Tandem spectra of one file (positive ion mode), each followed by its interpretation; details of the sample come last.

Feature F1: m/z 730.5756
175.1493/4,184.0742/100 (C5H15NO4P+),185.0771/4,294.3142/5,306.2797/7 (C20H36NO+),337.2737/43 (C21H37O3+),338.2766/10,339.2858/6,392.2914/7,589.5536/24,590.5604/10,591.5410/7 (C38H71O4+)
Which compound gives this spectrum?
Composition C41H81NO7P+; not identified further. Class: Glycerophospholipids. Confidence 0.99. Retention time: 12.2 min.

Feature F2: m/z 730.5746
184.0740/100 (C5H15NO4P+),185.0787/9,263.2375/3,306.2780/6,307.2932/3,337.2732/40 (C21H37O3+),338.2746/11,339.2880/7,392.2930/7 (C20H43NO4P+),589.5519/21,590.5582/9,591.5554/4
Which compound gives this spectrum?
Composition C41H81NO7P+; not identified further. Class: Glycerophospholipids. Confidence 0.99. Retention time: 12.2 min.

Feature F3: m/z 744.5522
95.0910/4,97.1035/3,109.1043/7,111.1217/5,135.1168/6 (C10H15+),151.1524/5,184.0739/100 (C5H15NO4P+),185.0713/8,219.1555/4,233.1182/4,247.0802/5,247.2369/3,253.1888/3,265.2519/5,308.2915/6,323.1535/4,339.2837/9,497.2736/3,603.5359/47 (C39H71O4+),604.5342/32 (C38H70NO4+),605.5504/9 (C39H73O4+),742.4152/3
Best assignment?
Composition C41H79NO8P+; not identified further. Class: Glycerophospholipids. Confidence 0.99. Retention time: 6.8 min.

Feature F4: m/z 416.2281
102.0929/4 (C5H12NO+),115.0418/5,116.0742/3,123.1179/13 (C9H15+),159.0655/32 (C7H11O4+),159.1111/4,173.1296/8,176.0987/5,201.1185/3,202.1067/19,216.1232/100 (C10H18NO4+),217.1238/9,242.1405/4 (C12H20NO4+),416.2271/12 (C20H34NO8+ precursor)
Annotation?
Ion C20H34NO8+, likely [M+H]+ of C20H33NO8; structure open. Confidence 0.95. Retention time: 2.8 min.
Candidates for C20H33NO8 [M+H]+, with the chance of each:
- 17% COC(=O)CCC(=O)OCCN1C(C)(C)CC(OC(=O)CCC(=O)O)CC1(C)C (in silico)
- 83% none of these

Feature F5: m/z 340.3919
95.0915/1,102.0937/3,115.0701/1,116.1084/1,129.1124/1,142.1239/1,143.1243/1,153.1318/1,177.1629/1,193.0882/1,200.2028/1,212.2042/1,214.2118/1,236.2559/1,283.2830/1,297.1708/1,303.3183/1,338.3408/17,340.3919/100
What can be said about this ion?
No annotation. Retention time: 8.8 min.

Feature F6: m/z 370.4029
111.1168/5 (C8H15+),114.1291/5 (C7H16N+),144.0132/5,201.0216/5,209.1610/5,226.2517/5,254.2802/7,282.3151/100 (C19H40N+),283.3172/16,284.3179/4,300.2795/6,300.3257/31 (C19H42NO+),301.3297/6,368.3932/9,368.4245/11,370.3995/26
What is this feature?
Composition C24H52NO+; not identified further. Class: Organonitrogen compounds. Confidence 0.99. Retention time: 11.4 min.

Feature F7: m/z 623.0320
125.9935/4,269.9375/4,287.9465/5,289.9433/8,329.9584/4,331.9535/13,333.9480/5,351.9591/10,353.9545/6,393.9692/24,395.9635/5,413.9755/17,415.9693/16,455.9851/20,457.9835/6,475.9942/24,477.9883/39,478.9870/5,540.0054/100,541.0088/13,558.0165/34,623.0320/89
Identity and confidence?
Not annotated. Retention time: 7.6 min.

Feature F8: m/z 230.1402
107.0637/16,108.0619/2,121.0769/1,124.0881/42 (C6H10N3+),125.0927/1,131.0596/2,148.0881/30 (C8H10N3+),149.0826/16 (C7H9N4+),172.0912/2,173.0882/1,189.1135/17 (C10H13N4+),213.1139/2,230.1404/100 (C12H16N5+ precursor)
Best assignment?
Composition C12H16N5+; not identified further. Confidence 1.00. Retention time: 12.3 min.

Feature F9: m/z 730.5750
127.1498/5 (C9H19+),147.1144/3,184.0744/100 (C5H15NO4P+),185.0757/7,306.2820/6 (C20H36NO+),307.2816/3,337.2705/18,339.2815/11,340.2951/3,589.5541/37,590.5593/11,591.5629/4
What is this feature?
Composition C41H81NO7P+; not identified further. Class: Glycerophospholipids. Confidence 0.99. Retention time: 9.1 min.

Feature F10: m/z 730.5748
184.0735/100 (C5H15NO4P+),185.0764/5,306.2766/5,337.2716/10,338.2707/6 (C20H36NO3+),339.2927/5 (C21H39O3+),589.5555/19 (C39H73O3+),590.5588/11
Annotation?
Composition C41H81NO7P+; not identified further. Class: Glycerophospholipids. Confidence 0.99. Retention time: 9.1 min.

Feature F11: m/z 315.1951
131.0868/4 (C10H11+),145.0666/9 (C10H9O+),147.0831/7,157.0665/4 (C11H9O+),171.0811/12 (C12H11O+),171.1194/3,187.1122/100 (C13H15O+),188.1155/13,199.1129/15 (C14H15O+),200.1158/4,209.1337/8 (C16H17+),213.1277/14 (C15H17O+),214.1320/4,227.1457/5 (C16H19O+),269.1930/4 (C19H25O+),315.1954/8 (C20H27O3+ precursor)
Best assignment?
C20H26O3, seen as [M+H]+. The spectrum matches 1,4a-dimethyl-9-oxo-7-propan-2-yl-3,4,10,10a-tetrahydro-2H-phenanthrene-1-carboxylic acid, C1(C)(C(=O)O)CCCC2(C)c3ccc(C(C)C)cc3C(=O)CC12 (MSI level 2). Compound class: Lipids and lipid-like molecules / Prenol lipids. Retention time: 5.8 min.

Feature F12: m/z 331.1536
173.0590/13,181.1022/5 (C14H13+),183.0788/10,187.0760/64 (C12H11O2+),188.0759/8,195.0800/4,199.0759/11 (C13H11O2+),200.0802/5,207.1154/13,209.0964/9 (C15H13O+),213.0868/6,223.1115/7 (C16H15O+),224.1197/10,225.0877/12,225.1278/58 (C16H17O+),226.1286/7,239.1045/6,249.1289/10 (C18H17O+),252.1151/5,267.1381/100 (C18H19O2+),268.1413/19,313.1413/6
What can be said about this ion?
Ion C19H23O5+, likely [M+H]+ of C19H22O5; structure open. Confidence 0.99. Retention time: 3.6 min.

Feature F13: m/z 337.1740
98.1004/3,117.0576/5,119.0759/6,120.0838/4,121.0667/4,127.0410/3,130.0662/5 (C9H8N+),132.0826/57 (C9H10N+),133.0856/6,144.1019/18 (C7H14NO2+),145.1041/4,150.0901/3,173.1278/8,178.0545/6,178.0873/100 (C10H12NO2+),179.0903/16,185.1374/4,186.0894/5,197.1032/5,197.1293/3,203.0693/3,295.1670/4
What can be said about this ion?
Ion C17H25N2O5+, likely [M+H]+ of C17H24N2O5; structure open. Class: Carboxylic acids and derivatives. Confidence 0.96. Retention time: 2.8 min.
Candidates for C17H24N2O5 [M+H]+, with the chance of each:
- 49% CC(C)CC(NC(=O)C(Cc1ccccc1)NCC(=O)O)C(=O)O
- 5% CC(C)CC(NC(=O)CNC(Cc1ccccc1)C(=O)O)C(=O)O (in silico)
- 46% none of these

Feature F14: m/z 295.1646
107.0590/9,118.0638/7,119.0512/37,131.0888/5,136.0762/100 (C8H10NO+),137.0853/18 (C8H11NO+•),150.0830/4,151.0767/3,165.0590/3,167.0701/4,175.1104/5,206.9478/4,208.0704/4,213.1314/6,221.1005/4,231.0592/4,250.0717/6,281.2451/3
Best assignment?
Ion C15H23N2O4+, likely [M+H]+ of C15H22N2O4; structure open. Class: Carboxylic acids and derivatives. Confidence 0.97. Retention time: 2.0 min.
Candidates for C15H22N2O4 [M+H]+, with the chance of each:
- 13% H-Tyr-Leu-OH, CC(C)CC(NC(=O)C(N)Cc1ccc(O)cc1)C(=O)O
- 4% CCCCC(NC(=O)C(N)Cc1ccc(O)cc1)C(=O)O
- 3% H-Leu-Tyr-OH, CC(C)CC(N)C(=O)NC(Cc1ccc(O)cc1)C(=O)O
- 80% none of these

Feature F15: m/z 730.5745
184.0736/100 (C5H15NO4P+),185.0769/6,294.3157/3,306.2789/3,337.2733/21 (C21H37O3+),338.2758/8,392.2889/3,589.5554/18 (C39H73O3+),590.5599/8,591.5555/3
Best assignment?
Composition C41H81NO7P+; not identified further. Class: Glycerophospholipids. Confidence 0.99. Retention time: 12.2 min.

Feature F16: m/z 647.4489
175.1101/6 (C10H16NaO+),195.0995/7 (C9H16NaO3+),206.1261/4,207.0993/31 (C10H16NaO3+),208.1031/4,219.1359/6 (C12H20NaO2+),247.1301/100 (C13H20NaO3+),248.1341/15,317.2079/14,318.2155/9,335.2182/38,336.2209/7
Best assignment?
Composition C36H64NaO8+; not identified further. Confidence 0.93. Retention time: 6.2 min.

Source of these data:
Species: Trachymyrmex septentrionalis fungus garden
MS platform: maXis
Extract: dichloromethane:methanol 2:1
Treatment: Trichoderma sp. JKS1884
Material: fungus garden
Time: day 0
Project: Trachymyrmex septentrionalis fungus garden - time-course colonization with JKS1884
